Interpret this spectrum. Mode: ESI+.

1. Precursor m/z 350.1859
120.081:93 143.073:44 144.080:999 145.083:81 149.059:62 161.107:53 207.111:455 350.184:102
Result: C21H24N3O2+; most likely C21H23N3O2 as [M+H]+. No structure assigned. tR 3.9 min.
Annotated peaks: 120.081: C8H10N+; 144.080: C10H10N+; 149.059: C9H9O2+; 161.107: C10H13N2+; 207.111: C11H15N2O2+; 350.184: C21H24N3O2+ (precursor)

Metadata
Sample origin: Actinomycetes
Dataset: T ISH SEVEN STRAIN MODELLING
Accession: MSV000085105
